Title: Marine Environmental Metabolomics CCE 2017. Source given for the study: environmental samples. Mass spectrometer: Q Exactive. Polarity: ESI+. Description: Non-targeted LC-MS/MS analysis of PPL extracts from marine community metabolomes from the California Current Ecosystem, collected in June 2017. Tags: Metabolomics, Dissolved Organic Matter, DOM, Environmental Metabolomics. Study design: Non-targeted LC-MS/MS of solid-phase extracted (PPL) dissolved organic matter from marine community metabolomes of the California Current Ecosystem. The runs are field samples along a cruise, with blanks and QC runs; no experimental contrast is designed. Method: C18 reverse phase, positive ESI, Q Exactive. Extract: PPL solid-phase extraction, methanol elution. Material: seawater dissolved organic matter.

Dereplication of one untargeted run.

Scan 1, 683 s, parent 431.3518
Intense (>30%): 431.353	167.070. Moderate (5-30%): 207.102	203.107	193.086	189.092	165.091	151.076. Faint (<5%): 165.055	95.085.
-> Composition C28H47O3+; not identified further. Confidence 0.99.
Peak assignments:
- 95.085 C7H11+
- 151.076 C9H11O2+
- 165.055 C9H9O3+
- 165.091 C10H13O2+
- 167.070 C9H11O3+
- 189.092 C12H13O2+
- 193.086 C11H13O3+
- 203.107 C13H15O2+
- 207.102 C12H15O3+
- 431.353 C28H47O3+ precursor

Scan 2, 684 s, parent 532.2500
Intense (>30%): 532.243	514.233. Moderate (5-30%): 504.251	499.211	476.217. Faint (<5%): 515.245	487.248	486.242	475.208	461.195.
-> Not annotated.

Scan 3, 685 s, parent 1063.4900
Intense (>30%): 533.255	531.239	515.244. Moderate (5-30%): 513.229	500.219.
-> No confident match or formula.

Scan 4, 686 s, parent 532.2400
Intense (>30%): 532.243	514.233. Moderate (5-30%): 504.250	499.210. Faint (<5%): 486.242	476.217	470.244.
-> No confident match or formula.

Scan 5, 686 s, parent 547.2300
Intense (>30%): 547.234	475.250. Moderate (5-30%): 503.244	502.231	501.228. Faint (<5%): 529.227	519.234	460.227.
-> No annotation.

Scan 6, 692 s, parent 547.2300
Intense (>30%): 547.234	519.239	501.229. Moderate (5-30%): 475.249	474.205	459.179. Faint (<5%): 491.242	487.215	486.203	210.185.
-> No confident match or formula.

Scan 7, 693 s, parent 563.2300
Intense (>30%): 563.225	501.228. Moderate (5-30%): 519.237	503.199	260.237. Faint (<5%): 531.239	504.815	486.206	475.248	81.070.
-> Unknown.

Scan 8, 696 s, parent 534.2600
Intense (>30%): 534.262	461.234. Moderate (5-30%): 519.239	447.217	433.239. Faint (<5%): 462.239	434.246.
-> Unassigned.

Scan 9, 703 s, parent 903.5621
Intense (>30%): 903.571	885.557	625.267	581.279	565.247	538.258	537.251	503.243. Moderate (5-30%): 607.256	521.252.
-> Not annotated.

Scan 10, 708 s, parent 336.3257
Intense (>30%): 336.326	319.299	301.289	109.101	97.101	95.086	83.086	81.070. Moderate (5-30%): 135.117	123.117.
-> Composition C22H42NO+; not identified further. Confidence 0.99.
Peak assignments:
- 81.070 C6H9+
- 83.086 C6H11+
- 95.086 C7H11+
- 97.101 C7H13+
- 109.101 C8H13+
- 123.117 C9H15+
- 135.117 C10H15+
- 301.289 C22H37+ loss of H2O + NH3
- 319.299 C22H39O+ loss of NH3
- 336.326 C22H42NO+ precursor

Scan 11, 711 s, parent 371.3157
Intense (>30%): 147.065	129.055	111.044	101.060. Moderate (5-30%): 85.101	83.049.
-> C22H42O4, seen as [M+H]+. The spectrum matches Di(2-ethylhexyl) adipate, C(=O)(CCCCC(=O)OCC(CC)CCCC)OCC(CC)CCCC (MSI level 2). (Fatty Acyls).
Peak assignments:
- 83.049 C5H7O+
- 101.060 C5H9O2+
- 111.044 C6H7O2+
- 129.055 C6H9O3+
- 147.065 C6H11O4+

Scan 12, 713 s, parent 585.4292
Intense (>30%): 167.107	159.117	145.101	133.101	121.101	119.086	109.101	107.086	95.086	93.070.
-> Formula C40H56O3, ion [M+H]+. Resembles Antheraxanthin (CC(C=CC=C(C)C=CC1=C(C)CC(O)CC1(C)C)=CC=CC=C(C)C=CC=C(C)C=CC12OC1(C)CC(O)CC2(C)C) but not peak for peak; possibly an isomer. Class: Prenol lipids.
Peak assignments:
- 93.070 C7H9+
- 95.086 C7H11+
- 107.086 C8H11+
- 109.101 C8H13+
- 119.086 C9H11+
- 121.101 C9H13+
- 133.101 C10H13+
- 145.101 C11H13+
- 159.117 C12H15+

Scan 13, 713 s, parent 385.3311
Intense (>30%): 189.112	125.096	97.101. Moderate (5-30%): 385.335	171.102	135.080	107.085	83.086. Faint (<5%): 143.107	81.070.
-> Likely formula C23H44O4 ([M+H]+, ion C23H45O4+). Likely class: Fatty Acyls. Confidence 0.99.
Peak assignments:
- 81.070 C6H9+
- 83.086 C6H11+
- 97.101 C7H13+
- 107.085 C8H11+
- 125.096 C8H13O+
- 135.080 C9H11O+
- 143.107 C8H15O2+
- 171.102 C9H15O3+
- 189.112 C9H17O4+ loss of C14H28
- 385.335 C23H45O4+ precursor
Structure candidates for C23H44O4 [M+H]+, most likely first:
- 9-oxo-9-tetradecoxynonanoic acid, CCCCCCCCCCCCCCOC(=O)CCCCCCCC(=O)O 28%
- other 72%

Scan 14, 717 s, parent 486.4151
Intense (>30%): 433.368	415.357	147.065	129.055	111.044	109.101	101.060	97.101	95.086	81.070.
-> Composition C28H56NO5+; not identified further. Confidence 0.99.
Peak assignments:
- 81.070 C6H9+
- 95.086 C7H11+
- 97.101 C7H13+
- 101.060 C5H9O2+
- 109.101 C8H13+
- 111.044 C6H7O2+
- 129.055 C6H9O3+
- 147.065 C6H11O4+
- 415.357 C28H47O2+ loss of H9NO3
- 433.368 C28H49O3+ loss of 2 H2O + NH3

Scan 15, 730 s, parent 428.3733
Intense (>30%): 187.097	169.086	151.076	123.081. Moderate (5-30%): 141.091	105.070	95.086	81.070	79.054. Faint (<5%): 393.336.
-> Composition C25H50NO4+; not identified further. Confidence 1.00.
Peak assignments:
- 79.054 C6H7+
- 81.070 C6H9+
- 95.086 C7H11+
- 105.070 C8H9+
- 123.081 C8H11O+
- 141.091 C8H13O2+
- 151.076 C9H11O2+
- 169.086 C9H13O3+
- 187.097 C9H15O4+
- 393.336 C25H45O3+ loss of H2O + NH3

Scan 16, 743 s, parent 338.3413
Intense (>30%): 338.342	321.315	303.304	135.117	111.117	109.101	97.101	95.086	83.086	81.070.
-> Composition C22H44NO+; not identified further. Likely class: Fatty Acyls. Possibly formed in the source. Confidence 1.00.
Peak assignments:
- 81.070 C6H9+
- 83.086 C6H11+
- 95.086 C7H11+
- 97.101 C7H13+
- 109.101 C8H13+
- 111.117 C8H15+
- 135.117 C10H15+
- 303.304 C22H39+ loss of H2O + NH3
- 321.315 C22H41O+ loss of NH3
- 338.342 C22H44NO+ precursor

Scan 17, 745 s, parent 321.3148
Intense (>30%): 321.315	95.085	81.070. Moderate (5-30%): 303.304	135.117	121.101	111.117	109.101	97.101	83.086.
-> Composition C22H41O+; not identified further. Likely class: Fatty Acyls. Confidence 1.00. Co-elutes with 16, which gives this ion as a fragment: possibly formed in the source.
Peak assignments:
- 81.070 C6H9+
- 83.086 C6H11+
- 95.085 C7H11+
- 97.101 C7H13+
- 109.101 C8H13+
- 111.117 C8H15+
- 121.101 C9H13+
- 135.117 C10H15+ loss of C12H26O
- 303.304 C22H39+ loss of H2O
- 321.315 C22H41O+ precursor

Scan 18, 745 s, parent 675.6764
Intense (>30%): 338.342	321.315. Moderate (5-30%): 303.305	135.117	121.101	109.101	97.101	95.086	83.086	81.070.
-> Composition C44H87N2O2+; not identified further. Likely class: Fatty Acyls. Confidence 0.99.
Peak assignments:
- 81.070 C6H9+
- 83.086 C6H11+
- 95.086 C7H11+
- 97.101 C7H13+
- 109.101 C8H13+
- 121.101 C9H13+
- 135.117 C10H15+
- 303.305 C22H39+
- 321.315 C22H41O+
- 338.342 C22H44NO+

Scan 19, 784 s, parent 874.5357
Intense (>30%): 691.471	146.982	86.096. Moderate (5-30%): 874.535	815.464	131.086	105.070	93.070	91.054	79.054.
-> [M+Na]+ of PC 42:11, C50H78NO8P. Confidence 0.91.
Peak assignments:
- 79.054 C6H7+
- 86.096 C5H12N+
- 91.054 C7H7+
- 93.070 C7H9+
- 105.070 C8H9+
- 131.086 C10H11+
- 146.982 C2H5NaO4P+
- 815.464 C47H69NaO8P+ loss of C3H9N
- 874.535 C50H78NNaO8P+ precursor
